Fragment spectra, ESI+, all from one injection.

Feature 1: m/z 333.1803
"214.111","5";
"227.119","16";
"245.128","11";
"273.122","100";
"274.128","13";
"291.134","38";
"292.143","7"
C18H25N2O4+; most likely C18H24N2O4 as [M+H]+. No structure assigned. Estimated probability 0.95. RT = 3.0 min.
Peak formulas, by exact mass: 227.119: C14H15N2O+ (C4H10O3 lost); 245.128: C14H17N2O2+ (C4H8O2 lost); 273.122: C15H17N2O3+ (C3H8O lost); 291.134: C15H19N2O4+ (C3H6 lost)

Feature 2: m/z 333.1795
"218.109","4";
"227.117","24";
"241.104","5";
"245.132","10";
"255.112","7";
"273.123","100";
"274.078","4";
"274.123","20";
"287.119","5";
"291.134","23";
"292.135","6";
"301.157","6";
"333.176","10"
C18H25N2O4+; most likely C18H24N2O4 as [M+H]+. No structure assigned. Estimated probability 0.94. RT = 3.6 min.
Peak formulas, by exact mass: 227.117: C14H15N2O+ (C4H10O3 lost); 255.112: C15H15N2O2+ (C3H10O2 lost); 273.123: C15H17N2O3+ (C3H8O lost); 291.134: C15H19N2O4+ (C3H6 lost)

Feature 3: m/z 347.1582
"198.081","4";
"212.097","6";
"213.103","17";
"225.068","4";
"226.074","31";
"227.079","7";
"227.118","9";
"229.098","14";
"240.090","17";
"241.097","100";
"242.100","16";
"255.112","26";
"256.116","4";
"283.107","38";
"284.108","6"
C18H23N2O5+; most likely C18H22N2O5 as [M+H]+. No structure assigned. Estimated probability 0.95. RT = 4.0 min.
Peak formulas, by exact mass: 213.103: C13H13N2O+ (C5H10O4 lost); 226.074: C13H10N2O2+•; 227.118: C14H15N2O+ (C4H8O4 lost); 229.098: C13H13N2O2+ (C5H10O3 lost); 240.090: C14H12N2O2+•; 241.097: C14H13N2O2+ (C4H10O3 lost); 255.112: C15H15N2O2+ (C3H8O3 lost); 283.107: C16H15N2O3+ (C2H8O2 lost)

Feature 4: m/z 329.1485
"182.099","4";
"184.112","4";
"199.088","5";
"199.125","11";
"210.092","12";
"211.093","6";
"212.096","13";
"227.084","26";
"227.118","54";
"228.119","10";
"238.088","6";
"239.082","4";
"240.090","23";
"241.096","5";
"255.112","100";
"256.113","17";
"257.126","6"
C18H21N2O4+; most likely C18H20N2O4 as [M+H]+. No structure assigned. Estimated probability 0.95. RT = 4.1 min.
Peak formulas, by exact mass: 184.112: C13H14N+ (C5H7NO4 lost); 210.092: C14H12NO+ (C4H9NO3 lost); 227.118: C14H15N2O+ (C4H6O3 lost); 239.082: C14H11N2O2+ (C4H10O2 lost); 240.090: C14H12N2O2+•; 255.112: C15H15N2O2+ (C3H6O2 lost)

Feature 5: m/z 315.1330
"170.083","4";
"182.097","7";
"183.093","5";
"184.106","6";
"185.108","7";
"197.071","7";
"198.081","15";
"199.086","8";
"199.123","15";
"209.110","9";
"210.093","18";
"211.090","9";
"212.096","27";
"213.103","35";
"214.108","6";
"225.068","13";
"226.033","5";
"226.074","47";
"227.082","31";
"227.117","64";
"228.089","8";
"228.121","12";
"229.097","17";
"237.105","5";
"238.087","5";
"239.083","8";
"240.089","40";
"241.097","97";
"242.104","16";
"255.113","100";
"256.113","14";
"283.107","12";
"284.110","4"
C17H19N2O4+; most likely C17H18N2O4 as [M+H]+. No structure assigned. Estimated probability 0.93. RT = 4.2 min.
Peak formulas, by exact mass: 182.097: C13H12N+ (C4H7NO4 lost); 183.093: C12H11N2+ (C5H8O4 lost); 197.071: C12H9N2O+ (C5H10O3 lost); 199.086: C12H11N2O+ (C5H8O3 lost); 199.123: C13H15N2+ (C4H4O4 lost); 213.103: C13H13N2O+ (C4H6O3 lost); 226.074: C13H10N2O2+•; 227.082: C13H11N2O2+ (C4H8O2 lost); 227.117: C14H15N2O+ (C3H4O3 lost); 229.097: C13H13N2O2+ (C4H6O2 lost); 238.087: C15H12NO2+ (C2H7NO2 lost); 240.089: C14H12N2O2+•; 241.097: C14H13N2O2+ (C3H6O2 lost); 242.104: C14H14N2O2+•; 255.113: C15H15N2O2+ (C2H4O2 lost); 283.107: C16H15N2O3+ (CH4O lost)

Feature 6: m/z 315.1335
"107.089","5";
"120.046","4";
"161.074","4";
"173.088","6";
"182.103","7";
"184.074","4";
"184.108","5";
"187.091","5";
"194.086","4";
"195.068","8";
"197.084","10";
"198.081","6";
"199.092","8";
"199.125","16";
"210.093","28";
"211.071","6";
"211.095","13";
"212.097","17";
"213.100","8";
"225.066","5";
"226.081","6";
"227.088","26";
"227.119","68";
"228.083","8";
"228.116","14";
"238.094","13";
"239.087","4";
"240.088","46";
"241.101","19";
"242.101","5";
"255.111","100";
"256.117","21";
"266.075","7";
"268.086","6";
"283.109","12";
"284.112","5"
C17H19N2O4+; most likely C17H18N2O4 as [M+H]+. No structure assigned. Estimated probability 0.95. RT = 4.4 min.
Ranked candidates for C17H18N2O4 [M+H]+: DMCM, CCc1c(C(=O)OC)ncc2[nH]c3cc(OC)c(OC)cc3c12, p=0.26; other, p=0.74
Peak formulas, by exact mass: 197.084: C13H11NO+•; 211.071: C9H11N2O4+ (C8H8 lost); 225.066: C13H9N2O2+ (C4H10O2 lost); 227.119: C14H15N2O+ (C3H4O3 lost); 238.094: C11H14N2O4+•; 240.088: C14H12N2O2+•; 255.111: C15H15N2O2+ (C2H4O2 lost)

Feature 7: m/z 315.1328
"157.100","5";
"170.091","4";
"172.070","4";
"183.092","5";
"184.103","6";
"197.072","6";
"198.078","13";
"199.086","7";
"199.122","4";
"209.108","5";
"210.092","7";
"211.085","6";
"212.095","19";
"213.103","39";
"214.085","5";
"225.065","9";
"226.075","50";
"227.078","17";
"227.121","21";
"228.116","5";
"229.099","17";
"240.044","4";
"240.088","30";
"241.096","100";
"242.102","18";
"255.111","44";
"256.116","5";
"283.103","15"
C17H19N2O4+; most likely C17H18N2O4 as [M+H]+. No structure assigned. Estimated probability 0.91. RT = 4.5 min.
Peak formulas, by exact mass: 157.100: C12H13+ (C5H6N2O4 lost); 183.092: C12H11N2+ (C5H8O4 lost); 198.078: C12H10N2O+•; 199.086: C12H11N2O+ (C5H8O3 lost); 199.122: C13H15N2+ (C4H4O4 lost); 209.108: C14H13N2+ (C3H6O4 lost); 210.092: C14H12NO+ (C3H7NO3 lost); 211.085: C13H11N2O+ (C4H8O3 lost); 212.095: C13H12N2O+•; 213.103: C13H13N2O+ (C4H6O3 lost); 214.085: C13H12NO2+ (C4H7NO2 lost); 225.065: C13H9N2O2+ (C4H10O2 lost); 226.075: C13H10N2O2+•; 240.088: C14H12N2O2+•; 241.096: C14H13N2O2+ (C3H6O2 lost); 255.111: C15H15N2O2+ (C2H4O2 lost)

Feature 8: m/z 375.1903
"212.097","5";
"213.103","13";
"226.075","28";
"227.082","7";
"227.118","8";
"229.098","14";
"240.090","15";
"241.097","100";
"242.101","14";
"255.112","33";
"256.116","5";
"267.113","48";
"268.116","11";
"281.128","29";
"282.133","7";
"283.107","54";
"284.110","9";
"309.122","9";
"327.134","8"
C20H27N2O5+; most likely C20H26N2O5 as [M+H]+. No structure assigned. Estimated probability 0.92. RT = 4.6 min.
Peak formulas, by exact mass: 213.103: C13H13N2O+ (C7H14O4 lost); 226.075: C13H10N2O2+•; 227.082: C13H11N2O2+ (C7H16O3 lost); 227.118: C14H15N2O+ (C6H12O4 lost); 229.098: C13H13N2O2+ (C7H14O3 lost); 240.090: C14H12N2O2+•; 241.097: C14H13N2O2+ (C6H14O3 lost); 255.112: C15H15N2O2+ (C5H12O3 lost); 281.128: C17H17N2O2+ (C3H10O3 lost); 309.122: C18H17N2O3+ (C2H10O2 lost); 327.134: C18H19N2O4+ (C2H8O lost)

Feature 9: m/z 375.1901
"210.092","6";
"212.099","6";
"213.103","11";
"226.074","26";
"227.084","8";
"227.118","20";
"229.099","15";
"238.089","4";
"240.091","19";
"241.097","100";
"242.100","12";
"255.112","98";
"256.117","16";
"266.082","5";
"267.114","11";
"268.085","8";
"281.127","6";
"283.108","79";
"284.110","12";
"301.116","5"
C20H27N2O5+; most likely C20H26N2O5 as [M+H]+. No structure assigned. Estimated probability 0.95. RT = 4.7 min.
Peak formulas, by exact mass: 210.092: C14H12NO+ (C6H15NO4 lost); 213.103: C13H13N2O+ (C7H14O4 lost); 226.074: C13H10N2O2+•; 227.084: C18H11+ (C2H16N2O5 lost); 227.118: C14H15N2O+ (C6H12O4 lost); 241.097: C14H13N2O2+ (C6H14O3 lost); 255.112: C15H15N2O2+ (C5H12O3 lost); 281.127: C17H17N2O2+ (C3H10O3 lost); 301.116: C16H17N2O4+ (C4H10O lost)

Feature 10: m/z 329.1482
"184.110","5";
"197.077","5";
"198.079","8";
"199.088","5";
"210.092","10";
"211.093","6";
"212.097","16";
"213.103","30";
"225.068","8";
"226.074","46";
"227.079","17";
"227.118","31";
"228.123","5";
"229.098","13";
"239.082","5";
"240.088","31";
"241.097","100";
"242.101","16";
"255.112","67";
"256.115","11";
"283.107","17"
C18H21N2O4+; most likely C18H20N2O4 as [M+H]+. No structure assigned. Estimated probability 0.90. RT = 4.7 min.
Peak formulas, by exact mass: 213.103: C13H13N2O+ (C5H8O3 lost); 226.074: C13H10N2O2+•; 227.118: C14H15N2O+ (C4H6O3 lost); 229.098: C13H13N2O2+ (C5H8O2 lost); 239.082: C14H11N2O2+ (C4H10O2 lost); 240.088: C14H12N2O2+•; 241.097: C14H13N2O2+ (C4H8O2 lost); 255.112: C15H15N2O2+ (C3H6O2 lost); 283.107: C16H15N2O3+ (C2H6O lost)

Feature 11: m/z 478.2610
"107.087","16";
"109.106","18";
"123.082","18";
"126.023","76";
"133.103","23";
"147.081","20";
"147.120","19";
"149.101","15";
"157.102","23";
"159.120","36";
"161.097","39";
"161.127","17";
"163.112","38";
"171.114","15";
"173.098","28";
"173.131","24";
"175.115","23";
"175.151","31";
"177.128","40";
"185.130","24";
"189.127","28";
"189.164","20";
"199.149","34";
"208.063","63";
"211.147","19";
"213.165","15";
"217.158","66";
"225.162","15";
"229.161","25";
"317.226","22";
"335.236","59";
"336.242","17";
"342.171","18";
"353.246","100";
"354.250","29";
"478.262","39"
C26H40NO5S+; most likely C26H39NO5S as [M+H]+. No structure assigned. Likely class: Steroids and steroid derivatives. Estimated probability 0.90. RT = 4.9 min.
Ranked candidates: CC(CCC(=O)NCCS(=O)(=O)O)C1CCC2C3C=CC4=CC(=O)CCC4(C)C3CCC12C as [M+H]+ (in silico), p=0.17; CC(CCC(=O)NCCS(=O)(=O)O)C1CCC2C3C(O)CC4=CC(=O)CCC4(C)C3CCC12C as [M+H-H2O]+, p=0.06; other, p=0.77
Peak formulas, by exact mass: 126.023: C2H8NO3S+; 147.081: C10H11O+; 147.120: C8H19S+; 159.120: C9H19S+; 161.097: C11H13O+; 163.112: C11H15O+; 173.098: C9H17OS+; 175.115: C9H19OS+; 175.151: C10H23S+; 177.128: C12H17O+; 189.127: C13H17O+; 189.164: C14H21+; 199.149: C15H19+; 208.063: C7H14NO4S+; 211.147: C16H19+; 217.158: C15H21O+; 229.161: C13H25OS+; 317.226: C24H29+ (C2H11NO5S lost); 335.236: C24H31O+ (C2H9NO4S lost); 353.246: C24H33O2+ (C2H7NO3S lost); 478.262: C26H40NO5S+ (precursor)

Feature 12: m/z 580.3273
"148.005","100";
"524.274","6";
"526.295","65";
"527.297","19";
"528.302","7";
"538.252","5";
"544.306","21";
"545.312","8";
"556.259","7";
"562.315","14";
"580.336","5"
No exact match. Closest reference: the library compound, CC(CCC(O)C(C)C(=O)NCCS(=O)(=O)O)C1CCC2C3C(O)CC4CC(O)CCC4(C)C3CC(O)C12C ([M+Na]+ 596.3228), shifted by -15.9949 (-O). Ion C29H51NNaO7S+, neutral C29H51NO7S. The link is tentative. RT = 4.9 min.
Peak formulas, by exact mass: 148.005: C4H6NO3S+; 562.315: C29H49NNaO6S+ (H2O lost)

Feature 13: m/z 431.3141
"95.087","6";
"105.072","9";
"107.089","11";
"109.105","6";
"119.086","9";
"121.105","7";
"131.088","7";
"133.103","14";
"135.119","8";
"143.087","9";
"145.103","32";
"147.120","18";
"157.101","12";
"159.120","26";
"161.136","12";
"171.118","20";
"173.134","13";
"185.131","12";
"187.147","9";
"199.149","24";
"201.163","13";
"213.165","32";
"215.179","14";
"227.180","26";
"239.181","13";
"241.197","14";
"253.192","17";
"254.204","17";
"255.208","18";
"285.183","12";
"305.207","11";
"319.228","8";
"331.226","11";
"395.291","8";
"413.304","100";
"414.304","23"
C27H46O6, [M+H-2H2O]+, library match (level 2). SMILES C(=O)(O)C(CO)CCCC(C)C1CCC2C3C(O)CC4CC(O)CCC4(C)C3CC(O)C12C Ambiguous: Varanic acid (CC(CCC(O)C(C)C(=O)O)C1CCC2C3C(O)CC4CC(O)CCC4(C)C3CC(O)C12C) fits too. RT = 5.0 min.
Peak formulas, by exact mass: 119.086: C9H11+; 157.101: C12H13+; 187.147: C14H19+; 199.149: C15H19+; 201.163: C15H21+; 215.179: C16H23+; 227.180: C17H23+; 254.204: C19H26+•; 285.183: C19H25O2+ (C8H18O2 lost); 319.228: C20H31O3+ (C7H12O lost); 331.226: C21H31O3+ (C6H12O lost); 413.304: C27H41O3+ (H2O lost)

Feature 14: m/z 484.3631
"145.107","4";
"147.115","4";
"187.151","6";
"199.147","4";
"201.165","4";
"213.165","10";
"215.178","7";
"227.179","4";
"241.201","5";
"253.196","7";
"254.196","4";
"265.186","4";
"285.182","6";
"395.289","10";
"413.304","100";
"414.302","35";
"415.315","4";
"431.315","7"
Composition C27H50NO6+; not identified further. Likely class: Steroids and steroid derivatives. Estimated probability 1.00. RT = 5.0 min.
Peak formulas, by exact mass: 199.147: C15H19+; 201.165: C15H21+; 215.178: C16H23+; 227.179: C17H23+; 253.196: C19H25+; 413.304: C27H41O3+ (H9NO3 lost); 414.302: C26H40NO3+ (CH10O3 lost); 431.315: C27H43O4+ (2 H2O + NH3 lost)

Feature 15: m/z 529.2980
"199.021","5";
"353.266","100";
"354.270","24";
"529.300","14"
C25H46NaO10+; most likely C25H46O10 as [M+Na]+. No structure assigned. Estimated probability 0.91. RT = 5.1 min.
Peak formulas, by exact mass: 199.021: C6H8NaO6+; 353.266: C19H38NaO4+ (C6H8O6 lost); 529.300: C25H46NaO10+ (precursor)

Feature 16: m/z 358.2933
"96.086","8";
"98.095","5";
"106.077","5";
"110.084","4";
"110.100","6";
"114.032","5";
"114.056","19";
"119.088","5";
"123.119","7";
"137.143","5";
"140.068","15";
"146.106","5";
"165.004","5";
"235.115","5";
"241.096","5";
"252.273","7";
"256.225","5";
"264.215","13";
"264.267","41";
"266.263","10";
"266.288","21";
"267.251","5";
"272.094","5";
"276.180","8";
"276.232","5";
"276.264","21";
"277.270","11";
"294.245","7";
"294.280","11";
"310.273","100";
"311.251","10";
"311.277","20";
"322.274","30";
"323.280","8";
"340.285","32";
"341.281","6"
Composition C20H40NO4+; not identified further. Estimated probability 0.96. RT = 5.7 min.
Peak formulas, by exact mass: 264.267: C18H34N+ (C2H6O4 lost); 276.232: C18H30NO+ (C2H10O3 lost); 294.280: C19H36NO+ (CH2O2 + H2O lost); 310.273: C19H36NO2+ (CH4O2 lost); 322.274: C20H36NO2+ (2 H2O lost); 340.285: C20H38NO3+ (H2O lost)

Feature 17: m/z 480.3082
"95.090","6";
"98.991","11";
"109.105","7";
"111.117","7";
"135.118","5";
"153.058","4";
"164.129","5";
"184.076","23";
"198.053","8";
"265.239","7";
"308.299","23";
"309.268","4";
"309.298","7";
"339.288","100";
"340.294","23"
Composition C23H47NO7P+; not identified further. Likely class: Glycerophospholipids. Estimated probability 1.00. RT = 6.0 min.
Peak formulas, by exact mass: 111.117: C8H15+; 164.129: C7H18NO3+; 184.076: C12H10NO+; 198.053: C5H13NO5P+; 339.288: C21H39O3+ (C2H8NO4P lost)

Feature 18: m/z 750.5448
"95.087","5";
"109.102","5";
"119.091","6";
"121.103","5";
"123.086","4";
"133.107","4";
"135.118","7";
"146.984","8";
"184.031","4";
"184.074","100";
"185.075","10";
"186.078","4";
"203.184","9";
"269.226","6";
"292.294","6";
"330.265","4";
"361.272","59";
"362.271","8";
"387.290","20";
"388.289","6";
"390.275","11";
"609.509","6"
Composition C43H77NO7P+; not identified further. Likely class: Glycerophospholipids. Estimated probability 0.96. RT = 7.3 min.
Peak formulas, by exact mass: 146.984: C4H4O4P+; 184.074: C12H10NO+; 269.226: C20H29+; 330.265: C18H36NO4+; 361.272: C23H37O3+; 362.271: C22H36NO3+; 387.290: C25H39O3+; 390.275: C20H41NO4P+

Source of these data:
Source given for the study: animalia
MS platform: maXis
Preparation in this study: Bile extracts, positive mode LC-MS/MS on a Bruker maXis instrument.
Method: positive mode LC-MS/MS, maXis
Material: bile
Title: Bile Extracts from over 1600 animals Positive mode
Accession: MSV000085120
